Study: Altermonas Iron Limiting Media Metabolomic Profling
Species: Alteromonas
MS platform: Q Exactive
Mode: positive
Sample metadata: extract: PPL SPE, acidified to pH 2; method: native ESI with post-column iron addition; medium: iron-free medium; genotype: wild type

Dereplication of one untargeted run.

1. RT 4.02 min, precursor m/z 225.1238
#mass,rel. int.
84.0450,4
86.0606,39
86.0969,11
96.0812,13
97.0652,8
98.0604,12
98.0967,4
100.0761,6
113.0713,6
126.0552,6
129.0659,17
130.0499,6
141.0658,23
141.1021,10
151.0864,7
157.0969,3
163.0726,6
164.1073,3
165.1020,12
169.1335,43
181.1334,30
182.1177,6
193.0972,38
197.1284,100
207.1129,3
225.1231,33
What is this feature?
Fragments: 197.1284 C10H17N2O2+, 193.0972 C10H13N2O2+, 181.1334 C10H17N2O+, 169.1335 C9H17N2O+, 141.0658 C6H9N2O2+, 86.0606 C4H8NO+. Tentative composition C11H17N2O3+. (p = 0.76)

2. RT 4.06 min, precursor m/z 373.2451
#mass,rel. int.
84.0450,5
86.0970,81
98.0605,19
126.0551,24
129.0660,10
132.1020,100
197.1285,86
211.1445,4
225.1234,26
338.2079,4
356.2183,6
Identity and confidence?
Assigned ions: 197.1285 C10H17N2O2+, 132.1020 C6H14NO2+, 86.0970 C5H12N+. Likely formula C17H32N4O5 ([M+H]+, ion C17H33N4O5+). (p = 0.87)

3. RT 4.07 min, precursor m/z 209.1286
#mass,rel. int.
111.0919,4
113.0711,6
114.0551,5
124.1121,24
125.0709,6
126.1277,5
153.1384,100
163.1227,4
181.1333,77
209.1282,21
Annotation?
Composition C11H17N2O2+; not identified further. (p = 0.94)

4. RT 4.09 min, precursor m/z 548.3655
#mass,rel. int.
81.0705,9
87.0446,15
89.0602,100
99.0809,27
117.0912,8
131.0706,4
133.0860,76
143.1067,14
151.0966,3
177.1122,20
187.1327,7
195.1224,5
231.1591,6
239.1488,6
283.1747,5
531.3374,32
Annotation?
Main product ions: 133.0860 C6H13O3+, 89.0602 C4H9O2+. Level 3: related to the [M+NH4]+ ion of dodecaethylene glycol, OCCOCCOCCOCCOCCOCCOCCOCCOCCOCCOCCOCCO, with -O (-15.9949 Da). (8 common, 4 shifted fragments) Likely C24H50O12, observed as [M+NH4]+. Treat the relationship as a lead only.

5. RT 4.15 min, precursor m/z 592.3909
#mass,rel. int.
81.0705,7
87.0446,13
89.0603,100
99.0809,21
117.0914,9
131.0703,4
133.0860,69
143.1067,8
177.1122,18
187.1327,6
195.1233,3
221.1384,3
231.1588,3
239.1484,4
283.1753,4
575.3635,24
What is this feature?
Peaks explained: 575.3635 C26H55O13+, 177.1122 C8H17O4+, 133.0860 C6H13O3+, 117.0914 C6H13O2+, 89.0603 C4H9O2+, 87.0446 C4H7O2+. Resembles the [M+NH4]+ spectrum of dodecaethylene glycol (OCCOCCOCCOCCOCCOCCOCCOCCOCCOCCOCCOCCO, m/z 564.3590); the precursor differs by +C2H4. (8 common, 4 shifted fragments) Likely C26H54O13, observed as [M+NH4]+. The scaffold is a hypothesis.

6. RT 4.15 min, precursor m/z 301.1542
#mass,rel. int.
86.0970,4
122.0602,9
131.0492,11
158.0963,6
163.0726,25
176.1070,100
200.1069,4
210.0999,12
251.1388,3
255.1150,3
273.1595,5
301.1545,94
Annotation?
Tentative composition C17H21N2O3+. (p = 0.80)

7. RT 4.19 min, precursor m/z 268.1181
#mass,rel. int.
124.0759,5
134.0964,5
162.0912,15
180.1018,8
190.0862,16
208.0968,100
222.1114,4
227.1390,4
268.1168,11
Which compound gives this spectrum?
Main product ions: 208.0968 C11H14NO3+, 190.0862 C11H12NO2+. Tentative composition C13H18NO5+. (p = 0.63)

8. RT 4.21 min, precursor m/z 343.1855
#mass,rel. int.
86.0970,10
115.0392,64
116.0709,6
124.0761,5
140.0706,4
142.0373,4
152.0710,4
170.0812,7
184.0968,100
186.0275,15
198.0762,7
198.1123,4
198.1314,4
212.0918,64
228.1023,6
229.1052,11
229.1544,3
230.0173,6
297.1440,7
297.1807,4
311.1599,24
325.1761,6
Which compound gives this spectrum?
Fragments: 212.0918 C10H14NO4+, 184.0968 C9H14NO3+, 115.0392 C5H7O3+. Likely formula C16H26N2O6 ([M+H]+, ion C16H27N2O6+). Likely class: Carboxylic acids and derivatives. (p = 0.98)

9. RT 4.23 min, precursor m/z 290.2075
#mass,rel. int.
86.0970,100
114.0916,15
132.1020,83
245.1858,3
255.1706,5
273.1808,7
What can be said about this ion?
Peaks explained: 132.1020 C6H14NO2+, 86.0970 C5H12N+. Likely formula C13H24N2O4 ([M+NH4]+, ion C13H28N3O4+). Likely class: Carboxylic acids and derivatives. (p = 0.98)

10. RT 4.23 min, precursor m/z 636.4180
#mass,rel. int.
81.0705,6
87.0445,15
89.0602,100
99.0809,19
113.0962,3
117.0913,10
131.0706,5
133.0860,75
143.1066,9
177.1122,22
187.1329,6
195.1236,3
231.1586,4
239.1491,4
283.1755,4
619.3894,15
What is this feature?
Fragment formulas: 619.3894 C28H59O14+, 177.1122 C8H17O4+, 133.0860 C6H13O3+, 99.0809 C6H11O+, 89.0602 C4H9O2+, 87.0445 C4H7O2+. Likely formula C28H58O14 ([M+NH4]+, ion C28H62NO14+). (p = 0.99)

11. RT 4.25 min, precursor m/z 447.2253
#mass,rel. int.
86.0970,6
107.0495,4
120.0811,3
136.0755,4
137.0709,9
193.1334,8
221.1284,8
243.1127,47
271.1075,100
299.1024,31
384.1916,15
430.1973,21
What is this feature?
Main product ions: 271.1075 C15H15N2O3+, 243.1127 C14H15N2O2+. Composition C22H31N4O6+; not identified further. Likely class: Carboxylic acids and derivatives. (p = 0.93)

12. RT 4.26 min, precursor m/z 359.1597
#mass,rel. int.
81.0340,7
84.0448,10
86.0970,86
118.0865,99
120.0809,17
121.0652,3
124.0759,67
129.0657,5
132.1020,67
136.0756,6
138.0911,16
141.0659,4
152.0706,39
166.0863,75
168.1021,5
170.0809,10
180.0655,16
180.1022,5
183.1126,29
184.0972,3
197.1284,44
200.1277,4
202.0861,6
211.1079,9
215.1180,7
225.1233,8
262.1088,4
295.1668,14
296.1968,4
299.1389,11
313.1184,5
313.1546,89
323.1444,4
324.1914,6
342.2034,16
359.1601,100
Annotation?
Main product ions: 313.1546 C18H21N2O3+, 118.0865 C5H12NO2+. Tentative composition C19H23N2O5+. Likely class: Carboxylic acids and derivatives. (p = 0.83)

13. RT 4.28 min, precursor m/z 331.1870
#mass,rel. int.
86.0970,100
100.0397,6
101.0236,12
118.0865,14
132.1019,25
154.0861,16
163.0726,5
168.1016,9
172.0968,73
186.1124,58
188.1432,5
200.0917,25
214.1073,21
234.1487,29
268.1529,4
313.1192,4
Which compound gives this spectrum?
Peaks explained: 186.1124 C9H16NO3+, 172.0968 C8H14NO3+, 86.0970 C5H12N+. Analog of 2-(3-carboxypropanoylamino)-3-methylpentanoic acid (CCC(C)C(NC(=O)CCC(=O)O)C(=O)O); mass difference +99.0684, +C5H9NO. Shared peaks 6, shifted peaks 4. That gives C15H26N2O6 ([M+H]+). The link is tentative.

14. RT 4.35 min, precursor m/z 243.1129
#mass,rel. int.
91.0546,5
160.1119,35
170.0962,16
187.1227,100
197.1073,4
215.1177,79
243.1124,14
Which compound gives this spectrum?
Fragments: 215.1177 C13H15N2O+, 197.1073 C13H13N2+, 187.1227 C12H15N2+, 170.0962 C12H12N+, 160.1119 C11H14N+, 91.0546 C7H7+. Composition C14H15N2O2+; not identified further. (p = 0.99)

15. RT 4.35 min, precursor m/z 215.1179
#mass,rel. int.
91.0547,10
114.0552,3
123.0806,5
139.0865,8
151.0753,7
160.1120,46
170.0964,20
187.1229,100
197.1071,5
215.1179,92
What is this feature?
Fragment formulas: 187.1229 C12H15N2+, 170.0964 C12H12N+, 160.1120 C11H14N+, 139.0865 C7H11N2O+, 123.0806 C8H11O+, 91.0547 C7H7+. Composition C13H15N2O+; not identified further. (p = 0.97)

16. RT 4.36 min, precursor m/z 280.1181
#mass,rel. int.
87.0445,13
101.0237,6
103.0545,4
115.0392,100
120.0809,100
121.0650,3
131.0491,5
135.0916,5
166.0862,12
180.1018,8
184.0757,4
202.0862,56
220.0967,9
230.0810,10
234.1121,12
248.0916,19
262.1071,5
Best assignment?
Peaks explained: 248.0916 C13H14NO4+, 234.1121 C13H16NO3+, 202.0862 C12H12NO2+, 120.0809 C8H10N+, 115.0392 C5H7O3+, 87.0445 C4H7O2+. Likely formula C14H17NO5 ([M+H]+, ion C14H18NO5+). Likely class: Carboxylic acids and derivatives. (p = 0.99).
Possible structures for C14H17NO5 [M+H]+ (probability): 2-[(4-methoxy-4-oxobutanoyl)amino]-3-phenylpropanoic acid, COC(=O)CCC(=O)NC(Cc1ccccc1)C(=O)O (in silico): 0.19 | something else: 0.81

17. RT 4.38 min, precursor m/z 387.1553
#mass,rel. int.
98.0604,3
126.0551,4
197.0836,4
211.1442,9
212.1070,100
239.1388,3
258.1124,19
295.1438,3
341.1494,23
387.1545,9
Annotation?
Main product ions: 341.1494 C19H21N2O4+, 212.1070 C14H14NO+. Likely formula C20H22N2O6 ([M+H]+, ion C20H23N2O6+). (p = 0.79).
Possible structures for C20H22N2O6 [M+H]+ (probability): Cc1ccc(C(=O)c2ccc(CC(=O)NC(CCC(=O)O)C(=O)O)n2C)cc1: 0.45 | something else: 0.55

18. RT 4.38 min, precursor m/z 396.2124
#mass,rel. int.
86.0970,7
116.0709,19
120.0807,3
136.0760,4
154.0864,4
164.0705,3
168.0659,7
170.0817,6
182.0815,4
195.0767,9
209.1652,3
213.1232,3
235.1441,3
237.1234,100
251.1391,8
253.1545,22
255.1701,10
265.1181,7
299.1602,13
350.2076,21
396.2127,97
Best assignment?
Fragments: 350.2076 C18H28N3O4+, 253.1545 C13H21N2O3+, 237.1234 C12H17N2O3+, 116.0709 C5H10NO2+. Likely formula C19H29N3O6 ([M+H]+, ion C19H30N3O6+). Likely class: Carboxylic acids and derivatives. (p = 0.96)
